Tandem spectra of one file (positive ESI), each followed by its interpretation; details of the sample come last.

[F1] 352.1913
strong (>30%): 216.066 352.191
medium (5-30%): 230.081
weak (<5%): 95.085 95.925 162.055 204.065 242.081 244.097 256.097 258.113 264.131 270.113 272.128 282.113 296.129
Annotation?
The ion is C22H26NO3+. Confidence 0.99. Retention 4.2 min.
Peak formulas, by exact mass: m/z 216.066 C12H10NO3+ | m/z 230.081 C13H12NO3+ | m/z 244.097 C14H14NO3+ | m/z 258.113 C15H16NO3+ (C7H10 lost) | m/z 270.113 C16H16NO3+ (C6H10 lost) | m/z 296.129 C18H18NO3+ (C4H8 lost) | m/z 352.191 precursor

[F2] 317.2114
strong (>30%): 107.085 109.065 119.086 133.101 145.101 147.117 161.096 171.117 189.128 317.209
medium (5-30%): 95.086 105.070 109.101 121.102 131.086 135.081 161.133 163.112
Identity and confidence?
Ion C20H29O3+, likely [M+H]+ of C20H28O3; structure open. Confidence 0.80. Retention 4.2 min.
Peak formulas, by exact mass: m/z 95.086 C7H11+ | m/z 105.070 C8H9+ | m/z 107.085 C8H11+ | m/z 109.065 C7H9O+ | m/z 109.101 C8H13+ | m/z 119.086 C9H11+ | m/z 121.102 C9H13+ | m/z 131.086 C10H11+ | m/z 133.101 C10H13+ | m/z 135.081 C9H11O+ | m/z 145.101 C11H13+ | m/z 147.117 C11H15+ | m/z 161.096 C11H13O+ | m/z 161.133 C12H17+ | m/z 163.112 C11H15O+ | m/z 171.117 C13H15+ | m/z 189.128 C13H17O+ | m/z 317.209 precursor

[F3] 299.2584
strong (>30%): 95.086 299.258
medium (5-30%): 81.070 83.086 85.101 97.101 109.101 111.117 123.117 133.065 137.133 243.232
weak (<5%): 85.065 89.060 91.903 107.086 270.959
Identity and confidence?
The ion is C18H35O3+. Confidence 1.00. Retention 4.8 min.
Peak formulas, by exact mass: m/z 81.070 C6H9+ | m/z 83.086 C6H11+ | m/z 85.065 C5H9O+ | m/z 85.101 C6H13+ | m/z 95.086 C7H11+ | m/z 97.101 C7H13+ | m/z 107.086 C8H11+ | m/z 109.101 C8H13+ | m/z 111.117 C8H15+ | m/z 123.117 C9H15+ | m/z 137.133 C10H17+ | m/z 243.232 C15H31O2+ (C3H4O lost) | m/z 299.258 precursor

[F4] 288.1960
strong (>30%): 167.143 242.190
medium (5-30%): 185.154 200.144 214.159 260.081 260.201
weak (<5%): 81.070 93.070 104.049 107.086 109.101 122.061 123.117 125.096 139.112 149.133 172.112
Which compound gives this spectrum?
The ion is C18H26NO2+. Confidence 0.99. Retention 4.7 min.
Peak formulas, by exact mass: m/z 125.096 C8H13O+ | m/z 167.143 C11H19O+ | m/z 185.154 C11H21O2+ | m/z 200.144 C14H18N+ (C4H8O2 lost) | m/z 214.159 C15H20N+ (C3H6O2 lost) | m/z 242.190 C17H24N+ (CH2O2 lost) | m/z 260.201 C17H26NO+ (CO lost)

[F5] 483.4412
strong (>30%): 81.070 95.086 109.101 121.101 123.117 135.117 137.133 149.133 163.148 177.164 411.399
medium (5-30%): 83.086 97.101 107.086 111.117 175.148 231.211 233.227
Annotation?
Ion C30H59O4+, likely [M+H]+ of C30H58O4; structure open. Class: Glycerolipids. Confidence 0.82. Retention 4.9 min.
Peak formulas, by exact mass: m/z 81.070 C6H9+ | m/z 83.086 C6H11+ | m/z 95.086 C7H11+ | m/z 97.101 C7H13+ | m/z 107.086 C8H11+ | m/z 109.101 C8H13+ | m/z 111.117 C8H15+ | m/z 121.101 C9H13+ | m/z 123.117 C9H15+ | m/z 135.117 C10H15+ | m/z 137.133 C10H17+ | m/z 149.133 C11H17+ | m/z 163.148 C12H19+ | m/z 175.148 C13H19+ | m/z 177.164 C13H21+ | m/z 231.211 C17H27+ | m/z 233.227 C17H29+ | m/z 411.399 C30H51+ (H8O4 lost)

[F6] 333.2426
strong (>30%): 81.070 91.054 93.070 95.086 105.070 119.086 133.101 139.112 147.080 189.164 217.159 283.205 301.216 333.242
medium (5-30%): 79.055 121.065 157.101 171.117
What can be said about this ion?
The ion is C21H33O3+. Confidence 1.00. Retention 4.3 min.
Peak formulas, by exact mass: m/z 79.055 C6H7+ | m/z 81.070 C6H9+ | m/z 91.054 C7H7+ | m/z 93.070 C7H9+ | m/z 95.086 C7H11+ | m/z 105.070 C8H9+ | m/z 119.086 C9H11+ | m/z 121.065 C8H9O+ | m/z 133.101 C10H13+ | m/z 139.112 C9H15O+ | m/z 147.080 C10H11O+ | m/z 157.101 C12H13+ | m/z 171.117 C13H15+ | m/z 189.164 C14H21+ | m/z 217.159 C15H21O+ | m/z 283.205 C20H27O+ (CH6O2 lost) | m/z 301.216 C20H29O2+ (CH4O lost) | m/z 333.242 precursor

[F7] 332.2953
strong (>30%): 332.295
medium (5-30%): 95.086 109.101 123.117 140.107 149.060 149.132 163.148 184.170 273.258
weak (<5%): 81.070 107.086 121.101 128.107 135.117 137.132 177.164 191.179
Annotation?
Ion C22H38NO+, likely [M+H]+ of C22H37NO; structure open. Confidence 0.75. Retention 4.9 min.
Possible structures for C22H37NO [M+H]+ (probability): CC(=O)NCC=C(C)CCC=C(C)CCC=C(C)CCC=C(C)C 0.11 | something else 0.89
Peak formulas, by exact mass: m/z 81.070 C6H9+ | m/z 95.086 C7H11+ | m/z 107.086 C8H11+ | m/z 109.101 C8H13+ | m/z 121.101 C9H13+ | m/z 123.117 C9H15+ | m/z 128.107 C7H14NO+ | m/z 135.117 C10H15+ | m/z 137.132 C10H17+ | m/z 140.107 C8H14NO+ | m/z 149.132 C11H17+ | m/z 163.148 C12H19+ | m/z 177.164 C13H21+ | m/z 184.170 C11H22NO+ | m/z 191.179 C14H23+ | m/z 273.258 C20H33+ (C2H5NO lost) | m/z 332.295 precursor

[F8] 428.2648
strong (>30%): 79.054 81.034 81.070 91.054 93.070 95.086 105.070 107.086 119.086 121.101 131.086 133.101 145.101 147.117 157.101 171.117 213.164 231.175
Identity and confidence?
Ion C22H38NO7+, likely [M+NH4]+ of C22H34O7; structure open. Confidence 0.96. Retention 4.3 min.
Peak formulas, by exact mass: m/z 79.054 C6H7+ | m/z 81.034 C5H5O+ | m/z 81.070 C6H9+ | m/z 91.054 C7H7+ | m/z 93.070 C7H9+ | m/z 95.086 C7H11+ | m/z 105.070 C8H9+ | m/z 107.086 C8H11+ | m/z 119.086 C9H11+ | m/z 121.101 C9H13+ | m/z 131.086 C10H11+ | m/z 133.101 C10H13+ | m/z 145.101 C11H13+ | m/z 147.117 C11H15+ | m/z 157.101 C12H13+ | m/z 171.117 C13H15+ | m/z 213.164 C16H21+ | m/z 231.175 C16H23O+

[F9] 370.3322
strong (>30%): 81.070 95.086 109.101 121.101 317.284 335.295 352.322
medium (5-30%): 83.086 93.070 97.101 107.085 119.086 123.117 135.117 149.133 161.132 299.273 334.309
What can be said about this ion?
The ion is C22H44NO3+. Confidence 0.99. Retention 4.7 min.
Peak formulas, by exact mass: m/z 81.070 C6H9+ | m/z 83.086 C6H11+ | m/z 93.070 C7H9+ | m/z 95.086 C7H11+ | m/z 97.101 C7H13+ | m/z 107.085 C8H11+ | m/z 109.101 C8H13+ | m/z 119.086 C9H11+ | m/z 121.101 C9H13+ | m/z 123.117 C9H15+ | m/z 135.117 C10H15+ | m/z 149.133 C11H17+ | m/z 161.132 C12H17+ | m/z 299.273 C22H35+ (H9NO3 lost) | m/z 317.284 C22H37O+ (2 H2O + NH3 lost) | m/z 335.295 C22H39O2+ (H2O + NH3 lost) | m/z 352.322 C22H42NO2+ (H2O lost)

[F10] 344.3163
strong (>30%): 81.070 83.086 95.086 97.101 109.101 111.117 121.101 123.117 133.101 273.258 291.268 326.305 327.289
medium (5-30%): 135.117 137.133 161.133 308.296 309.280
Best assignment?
The ion is C20H42NO3+. Confidence 0.99. Retention 4.8 min.
Peak formulas, by exact mass: m/z 81.070 C6H9+ | m/z 83.086 C6H11+ | m/z 95.086 C7H11+ | m/z 97.101 C7H13+ | m/z 109.101 C8H13+ | m/z 111.117 C8H15+ | m/z 121.101 C9H13+ | m/z 123.117 C9H15+ | m/z 133.101 C10H13+ | m/z 135.117 C10H15+ | m/z 137.133 C10H17+ | m/z 161.133 C12H17+ | m/z 273.258 C20H33+ (H9NO3 lost) | m/z 291.268 C20H35O+ (2 H2O + NH3 lost) | m/z 308.296 C20H38NO+ (2 H2O lost) | m/z 309.280 C20H37O2+ (H2O + NH3 lost) | m/z 326.305 C20H40NO2+ (H2O lost) | m/z 327.289 C20H39O3+ (NH3 lost)

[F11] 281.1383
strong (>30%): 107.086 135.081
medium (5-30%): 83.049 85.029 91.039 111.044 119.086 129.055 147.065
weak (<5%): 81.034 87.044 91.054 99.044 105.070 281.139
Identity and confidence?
The ion is C15H21O5+. Confidence 0.99. Retention 4.5 min.
Possible structures for C15H22O6 [M+H-H2O]+ (probability): Cc1ccc(C2OC(CO)C(O)C(C(O)CO)O2)cc1C 0.09 | Cc1ccc(C2OCC(O)C(C(O)C(O)CO)O2)c(C)c1 0.05 | something else 0.86
Peak formulas, by exact mass: m/z 83.049 C5H7O+ | m/z 85.029 C4H5O2+ | m/z 91.039 C3H7O3+ | m/z 107.086 C8H11+ | m/z 111.044 C6H7O2+ | m/z 119.086 C9H11+ | m/z 129.055 C6H9O3+ | m/z 135.081 C9H11O+ | m/z 147.065 C6H11O4+ | m/z 281.139 precursor

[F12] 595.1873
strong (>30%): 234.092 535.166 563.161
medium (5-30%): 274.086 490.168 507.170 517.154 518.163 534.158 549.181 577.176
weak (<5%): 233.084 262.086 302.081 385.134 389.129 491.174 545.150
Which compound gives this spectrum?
Ion C37H27N2O6+, likely [M+H]+ of C37H26N2O6; structure open. Confidence 0.92. Retention 4.6 min.
Peak formulas, by exact mass: m/z 234.092 C16H12NO+ | m/z 262.086 C17H12NO2+ | m/z 274.086 C18H12NO2+ | m/z 385.134 C27H17N2O+ | m/z 507.170 C34H23N2O3+ (C3H4O3 lost) | m/z 517.154 C35H21N2O3+ (C2H6O3 lost) | m/z 534.158 C35H22N2O4+• | m/z 535.166 C35H23N2O4+ (C2H4O2 lost) | m/z 545.150 C36H21N2O4+ (CH6O2 lost) | m/z 549.181 C36H25N2O4+ (CH2O2 lost) | m/z 563.161 C36H23N2O5+ (CH4O lost) | m/z 577.176 C37H25N2O5+ (H2O lost)

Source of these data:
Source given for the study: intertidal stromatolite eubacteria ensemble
Acquired on: Q Exactive
Preparation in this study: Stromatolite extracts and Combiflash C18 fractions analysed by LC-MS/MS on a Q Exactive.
This injection: setting: intertidal pool
Study: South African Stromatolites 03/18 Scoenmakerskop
